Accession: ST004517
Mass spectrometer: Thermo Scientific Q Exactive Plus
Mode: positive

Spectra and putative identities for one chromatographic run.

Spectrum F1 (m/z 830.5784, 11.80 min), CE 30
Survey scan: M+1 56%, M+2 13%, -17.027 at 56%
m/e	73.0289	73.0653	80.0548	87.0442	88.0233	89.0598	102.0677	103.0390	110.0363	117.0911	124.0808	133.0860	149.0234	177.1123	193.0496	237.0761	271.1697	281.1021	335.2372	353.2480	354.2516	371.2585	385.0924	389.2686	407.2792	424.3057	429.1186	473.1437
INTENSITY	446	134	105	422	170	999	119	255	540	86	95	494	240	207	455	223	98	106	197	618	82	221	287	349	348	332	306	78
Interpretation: Composition C48H80NO10+; not identified further. This ion alone may not settle the call. Estimated probability 0.93.

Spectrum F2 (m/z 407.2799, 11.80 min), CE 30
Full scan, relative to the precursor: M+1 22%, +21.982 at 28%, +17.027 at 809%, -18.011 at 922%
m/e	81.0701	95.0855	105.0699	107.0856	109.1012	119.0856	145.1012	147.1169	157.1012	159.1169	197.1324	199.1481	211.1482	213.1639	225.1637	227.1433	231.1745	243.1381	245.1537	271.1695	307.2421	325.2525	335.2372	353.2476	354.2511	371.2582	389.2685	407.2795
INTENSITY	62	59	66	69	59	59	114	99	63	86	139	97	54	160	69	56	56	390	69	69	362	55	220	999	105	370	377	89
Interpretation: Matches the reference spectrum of 3-alpha-7-beta-12-keto. Formula C24H38O5, ion [M+H]+, structure C1CC(C(C)CCC(=O)O)C2(C)C(=O)CC3C(C(O)CC4CC(O)CCC43C)C12. Belongs to Lipids and lipid-like molecules > Steroids and steroid derivatives. Co-elutes with F1, which gives this ion as a fragment: possibly formed in the source.

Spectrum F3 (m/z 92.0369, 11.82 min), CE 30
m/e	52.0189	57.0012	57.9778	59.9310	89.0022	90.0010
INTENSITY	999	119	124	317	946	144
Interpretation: No annotation.

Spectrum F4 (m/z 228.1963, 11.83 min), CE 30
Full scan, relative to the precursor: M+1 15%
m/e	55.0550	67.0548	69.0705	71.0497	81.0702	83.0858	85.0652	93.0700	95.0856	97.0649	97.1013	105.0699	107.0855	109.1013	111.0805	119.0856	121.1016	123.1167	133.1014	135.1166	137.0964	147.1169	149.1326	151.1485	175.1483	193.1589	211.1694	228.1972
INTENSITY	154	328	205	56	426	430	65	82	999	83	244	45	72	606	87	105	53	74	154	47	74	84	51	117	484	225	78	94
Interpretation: Composition C13H26NO2+; not identified further. Likely class: Fatty Acyls. Estimated probability 1.00.

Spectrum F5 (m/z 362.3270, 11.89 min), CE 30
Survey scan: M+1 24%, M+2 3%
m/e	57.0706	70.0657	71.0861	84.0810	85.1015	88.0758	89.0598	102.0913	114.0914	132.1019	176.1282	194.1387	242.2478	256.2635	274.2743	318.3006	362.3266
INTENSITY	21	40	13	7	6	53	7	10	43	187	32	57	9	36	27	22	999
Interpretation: Composition C20H44NO4+; not identified further. Likely class: Organooxygen compounds. Estimated probability 1.00.

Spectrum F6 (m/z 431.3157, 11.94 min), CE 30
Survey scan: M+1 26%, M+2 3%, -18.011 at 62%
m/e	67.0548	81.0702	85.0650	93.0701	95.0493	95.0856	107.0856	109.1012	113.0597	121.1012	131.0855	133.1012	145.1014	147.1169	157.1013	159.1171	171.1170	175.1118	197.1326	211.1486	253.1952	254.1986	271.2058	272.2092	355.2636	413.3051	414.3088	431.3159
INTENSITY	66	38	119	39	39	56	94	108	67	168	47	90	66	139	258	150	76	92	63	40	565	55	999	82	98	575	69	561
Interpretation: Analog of diosgenin (CC1CCC2(OC1)OC1CC3C4CC=C5CC(O)CCC5(C)C4CCC3(C)C1C2C); mass difference +15.9949, +O. So [M+H]+ of C27H42O4. Likely change: an extra oxygen (hydroxylated or oxidized form). Treat the relationship as a lead only.

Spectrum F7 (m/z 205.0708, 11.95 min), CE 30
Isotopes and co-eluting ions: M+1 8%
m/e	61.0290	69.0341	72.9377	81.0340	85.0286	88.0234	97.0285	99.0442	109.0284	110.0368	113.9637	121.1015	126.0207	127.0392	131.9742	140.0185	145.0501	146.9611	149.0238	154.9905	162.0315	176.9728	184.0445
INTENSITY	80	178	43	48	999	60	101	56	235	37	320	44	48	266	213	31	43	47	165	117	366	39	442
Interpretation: Composition C8H13O6+; not identified further. Estimated probability 0.95.

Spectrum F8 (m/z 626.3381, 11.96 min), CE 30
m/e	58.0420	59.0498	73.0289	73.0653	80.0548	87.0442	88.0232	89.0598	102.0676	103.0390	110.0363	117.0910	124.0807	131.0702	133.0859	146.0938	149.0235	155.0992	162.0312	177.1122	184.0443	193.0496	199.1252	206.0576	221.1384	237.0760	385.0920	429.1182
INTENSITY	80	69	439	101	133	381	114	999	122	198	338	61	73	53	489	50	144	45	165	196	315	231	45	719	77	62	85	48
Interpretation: Composition C28H52NO14+; not identified further. Estimated probability 0.91.

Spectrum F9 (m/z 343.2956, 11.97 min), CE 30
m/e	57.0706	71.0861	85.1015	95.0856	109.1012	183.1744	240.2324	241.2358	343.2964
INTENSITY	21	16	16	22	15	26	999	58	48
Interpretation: [M]+ of Lauramidopropyl betaine (C19H39N2O3); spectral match. CCCCCCCCCCCC(=O)NCCC[N+](C)(C)CC(=O)O Chain, branch and double-bond positions are not determined. Belongs to Carboxylic acids and derivatives.

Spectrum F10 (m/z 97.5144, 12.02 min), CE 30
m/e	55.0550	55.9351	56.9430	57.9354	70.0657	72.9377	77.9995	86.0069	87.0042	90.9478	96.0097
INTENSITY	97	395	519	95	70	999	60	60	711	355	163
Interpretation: Unassigned.

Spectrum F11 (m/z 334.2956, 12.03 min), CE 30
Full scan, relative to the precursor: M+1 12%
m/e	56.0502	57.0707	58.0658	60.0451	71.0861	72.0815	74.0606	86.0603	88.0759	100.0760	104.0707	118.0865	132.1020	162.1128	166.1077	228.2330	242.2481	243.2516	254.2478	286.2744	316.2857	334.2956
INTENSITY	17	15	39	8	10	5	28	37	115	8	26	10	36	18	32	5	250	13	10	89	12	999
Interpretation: Composition C18H40NO4+; not identified further. Likely class: Organonitrogen compounds. Estimated probability 0.99.

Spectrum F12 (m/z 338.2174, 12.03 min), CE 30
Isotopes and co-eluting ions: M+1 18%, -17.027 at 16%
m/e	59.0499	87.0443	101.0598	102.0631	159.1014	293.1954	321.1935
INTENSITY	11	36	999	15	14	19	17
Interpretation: Ion formula probably C15H32NO7+. Estimated probability 0.63.
Chance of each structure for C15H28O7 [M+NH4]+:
- 2-[2-[2-(2-acetyloxypropoxy)propoxy]propoxy]ethyl acetate, CC(=O)OCCOCC(C)OCC(C)OCC(C)OC(C)=O, p=15%
- none of these, p=85%
